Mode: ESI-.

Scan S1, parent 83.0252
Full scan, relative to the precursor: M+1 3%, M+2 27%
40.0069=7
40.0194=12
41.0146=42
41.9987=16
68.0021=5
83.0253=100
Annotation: Ion formula C3H3N2O-; adduct and structure open. It comes off at 18.8 min. Energy setting: 77.
Annotated peaks: 40.0194 = C2H2N- | 41.9987 = CNO- | 68.0021 = C2N2O-• | 83.0253 = precursor

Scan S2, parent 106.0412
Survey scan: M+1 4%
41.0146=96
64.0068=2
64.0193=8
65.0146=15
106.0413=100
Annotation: Ion C5H4N3-, likely [M-H]- of C5H5N3; structure open. It comes off at 18.8 min. Energy setting: 77.
Annotated peaks: 64.0193 = C4H2N- | 65.0146 = C3HN2- | 106.0413 = precursor
Structure candidates for C5H5N3 [M-H]-, most likely first: 5-ethynyl-1H-imidazol-2-amine, C#Cc1cnc(N)[nH]1, p=10% | CC(CC#N)=NC#N (in silico), p=4% | other, p=86%

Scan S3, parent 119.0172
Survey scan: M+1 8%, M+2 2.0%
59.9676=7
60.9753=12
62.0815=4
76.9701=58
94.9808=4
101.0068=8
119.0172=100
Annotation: Best ion formula, uncertain: C4H7O2S-. Likely class: Sulfonyls. It comes off at 18.8 min. Energy setting: 77.
Annotated peaks: 60.9753 = CHOS- | 76.9701 = CHO2S- | 101.0068 = C4H5OS- | 119.0172 = precursor

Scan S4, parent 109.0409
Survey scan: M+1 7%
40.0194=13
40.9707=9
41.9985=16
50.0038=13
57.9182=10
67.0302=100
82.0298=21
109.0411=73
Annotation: Ion C5H5N2O-, likely [M-H]- of C5H6N2O; structure open. It comes off at 18.9 min. Energy setting: 77.
Annotated peaks: 40.0194 = C2H2N- | 41.9985 = CNO- | 50.0038 = C3N- | 67.0302 = C3H3N2- | 82.0298 = C4H4NO- | 109.0411 = precursor
Structure candidates for C5H6N2O [M-H]-, most likely first: N-[(Z)-2-cyanoethenyl]acetamide, CC(=O)NC=CC#N, p=29% | N-(1-cyanoethenyl)acetamide, C=C(C#N)NC(C)=O, p=8% | other, p=63%

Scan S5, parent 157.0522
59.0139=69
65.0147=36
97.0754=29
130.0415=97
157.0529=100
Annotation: Ion C8H5N4-, likely [M-H]- of C8H6N4; structure open. It comes off at 18.9 min. Energy setting: 77.
Annotated peaks: 65.0147 = C3HN2- | 130.0415 = C7H4N3- | 157.0529 = precursor
Structure candidates for C8H6N4 [M-H]-, most likely first: [3-(cyanoamino)phenyl]cyanamide, N#CNc1cccc(NC#N)c1, p=3% | [2-(cyanoamino)phenyl]cyanamide, N#CNc1ccccc1NC#N, p=3% | quinoxaline-2,3-diimine, N=C1N=c2ccccc2=NC1=N, p=3% | [4-(cyanoamino)phenyl]cyanamide, N#CNc1ccc(NC#N)cc1, p=3% | other, p=88%

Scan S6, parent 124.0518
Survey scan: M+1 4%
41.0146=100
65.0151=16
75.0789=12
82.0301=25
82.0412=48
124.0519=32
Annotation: Ion formula C5H6N3O-; adduct and structure open. It comes off at 18.9 min. Energy setting: 77.
Annotated peaks: 65.0151 = C3HN2- | 82.0301 = C4H4NO- | 82.0412 = C3H4N3- | 124.0519 = precursor

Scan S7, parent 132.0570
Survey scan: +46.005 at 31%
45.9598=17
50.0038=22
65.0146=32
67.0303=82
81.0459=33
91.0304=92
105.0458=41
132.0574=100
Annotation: Ion formula C7H6N3-; adduct and structure open. It comes off at 18.9 min. Energy setting: 77.
Annotated peaks: 50.0038 = C3N- | 65.0146 = C3HN2- | 67.0303 = C3H3N2- | 91.0304 = C5H3N2- | 105.0458 = C6H5N2- | 132.0574 = precursor

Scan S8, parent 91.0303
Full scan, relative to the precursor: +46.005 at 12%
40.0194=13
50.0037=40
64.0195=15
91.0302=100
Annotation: Ion formula C5H3N2-; adduct and structure open. It comes off at 18.9 min. Energy setting: 77.
Annotated peaks: 50.0037 = C3N- | 64.0195 = C4H2N- | 91.0302 = precursor

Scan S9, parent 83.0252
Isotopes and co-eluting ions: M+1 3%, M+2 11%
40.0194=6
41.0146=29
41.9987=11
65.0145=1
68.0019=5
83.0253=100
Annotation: Ion formula C3H3N2O-; adduct and structure open. It comes off at 18.9 min. Energy setting: 77.
Annotated peaks: 40.0194 = C2H2N- | 41.9987 = CNO- | 65.0145 = C3HN2- | 68.0019 = C2N2O-• | 83.0253 = precursor

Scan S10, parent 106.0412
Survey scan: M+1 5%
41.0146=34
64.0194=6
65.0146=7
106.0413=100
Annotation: Ion C5H4N3-, likely [M-H]- of C5H5N3; structure open. It comes off at 18.9 min. Energy setting: 77.
Annotated peaks: 64.0194 = C4H2N- | 65.0146 = C3HN2- | 106.0413 = precursor
Structure candidates for C5H5N3 [M-H]-, most likely first: 5-ethynyl-1H-imidazol-2-amine, C#Cc1cnc(N)[nH]1, p=10% | CC(CC#N)=NC#N (in silico), p=4% | other, p=86%

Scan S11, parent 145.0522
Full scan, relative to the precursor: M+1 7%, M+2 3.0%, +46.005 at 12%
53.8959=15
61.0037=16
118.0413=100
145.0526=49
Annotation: Ion C7H5N4-, likely [M-H]- of C7H6N4; structure open. It comes off at 18.9 min. Energy setting: 77.
Annotated peaks: 118.0413 = C6H4N3- | 145.0526 = precursor

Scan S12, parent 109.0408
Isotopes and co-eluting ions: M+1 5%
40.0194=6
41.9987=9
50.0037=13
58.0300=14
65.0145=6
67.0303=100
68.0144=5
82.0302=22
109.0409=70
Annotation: Ion C5H5N2O-, likely [M-H]- of C5H6N2O; structure open. It comes off at 18.9 min. Energy setting: 77.
Annotated peaks: 40.0194 = C2H2N- | 41.9987 = CNO- | 50.0037 = C3N- | 65.0145 = C3HN2- | 67.0303 = C3H3N2- | 68.0144 = C3H2NO- | 82.0302 = C4H4NO- | 109.0409 = precursor
Structure candidates for C5H6N2O [M-H]-, most likely first: N-[(Z)-2-cyanoethenyl]acetamide, CC(=O)NC=CC#N, p=30% | N-(1-cyanoethenyl)acetamide, C=C(C#N)NC(C)=O, p=8% | other, p=62%

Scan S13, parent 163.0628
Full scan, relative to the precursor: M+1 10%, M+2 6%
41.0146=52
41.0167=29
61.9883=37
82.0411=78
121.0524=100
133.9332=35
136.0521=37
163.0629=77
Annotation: Ion formula C7H7N4O-; adduct and structure open. It comes off at 18.9 min. Energy setting: 77.
Annotated peaks: 82.0411 = C3H4N3- | 121.0524 = C5H5N4- | 136.0521 = C6H6N3O- | 163.0629 = precursor

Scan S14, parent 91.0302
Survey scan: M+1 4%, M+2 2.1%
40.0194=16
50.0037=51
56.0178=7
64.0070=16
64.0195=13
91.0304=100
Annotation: Ion formula C5H3N2-; adduct and structure open. It comes off at 18.9 min. Energy setting: 77.
Annotated peaks: 50.0037 = C3N- | 64.0070 = C3N2-• | 64.0195 = C4H2N- | 91.0304 = precursor

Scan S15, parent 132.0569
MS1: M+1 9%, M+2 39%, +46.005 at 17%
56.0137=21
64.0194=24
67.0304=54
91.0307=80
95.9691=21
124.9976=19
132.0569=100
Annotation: Ion C7H6N3-, likely [M-H]- of C7H7N3; structure open. It comes off at 18.9 min. Energy setting: 77.
Annotated peaks: 64.0194 = C4H2N- | 67.0304 = C3H3N2- | 91.0307 = C5H3N2- | 132.0569 = precursor
Structure candidates for C7H7N3 [M-H]-, most likely first: 3-(cyanomethyl)pentanedinitrile, N#CCC(CC#N)CC#N, p=6% | 5-ethynyl-2-methylpyrimidin-4-amine, C#Cc1cnc(C)nc1N, p=4% | other, p=90%

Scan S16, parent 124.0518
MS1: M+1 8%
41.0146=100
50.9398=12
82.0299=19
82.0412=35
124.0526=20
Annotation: Ion C5H6N3O-, likely [M-H]- of C5H7N3O; structure open. It comes off at 18.9 min. Energy setting: 77.
Annotated peaks: 82.0299 = C4H4NO- | 82.0412 = C3H4N3- | 124.0526 = precursor
Structure candidates for C5H7N3O [M-H]-, most likely first: CC1=NC(=N)NC(=O)C1 (in silico), p=6% | 6-amino-2-imino-3H-pyridin-4-ol, N=C1CC(O)=CC(N)=N1, p=4% | other, p=90%

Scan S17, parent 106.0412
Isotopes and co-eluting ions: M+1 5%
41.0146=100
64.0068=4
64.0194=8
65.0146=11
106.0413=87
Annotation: Ion C5H4N3-, likely [M-H]- of C5H5N3; structure open. It comes off at 19.0 min. Energy setting: 77.
Annotated peaks: 64.0194 = C4H2N- | 65.0146 = C3HN2- | 106.0413 = precursor
Structure candidates for C5H5N3 [M-H]-, most likely first: 5-ethynyl-1H-imidazol-2-amine, C#Cc1cnc(N)[nH]1, p=10% | CC(CC#N)=NC#N (in silico), p=4% | other, p=86%

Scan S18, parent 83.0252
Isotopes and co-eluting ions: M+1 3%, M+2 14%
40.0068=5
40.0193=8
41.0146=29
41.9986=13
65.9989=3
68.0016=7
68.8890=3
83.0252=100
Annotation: Ion formula C3H3N2O-; adduct and structure open. It comes off at 19.0 min. Energy setting: 77.
Annotated peaks: 40.0193 = C2H2N- | 41.9986 = CNO- | 65.9989 = C3NO- | 68.0016 = C2N2O-• | 83.0252 = precursor

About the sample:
Source: Escherichia coli
Mass spectrometer: Thermo Orbitrap Exploris 240
Dose: 4x MIC
Time: 4 h
Strain: clinical isolate
Material: bacterial cell pellet
Dataset: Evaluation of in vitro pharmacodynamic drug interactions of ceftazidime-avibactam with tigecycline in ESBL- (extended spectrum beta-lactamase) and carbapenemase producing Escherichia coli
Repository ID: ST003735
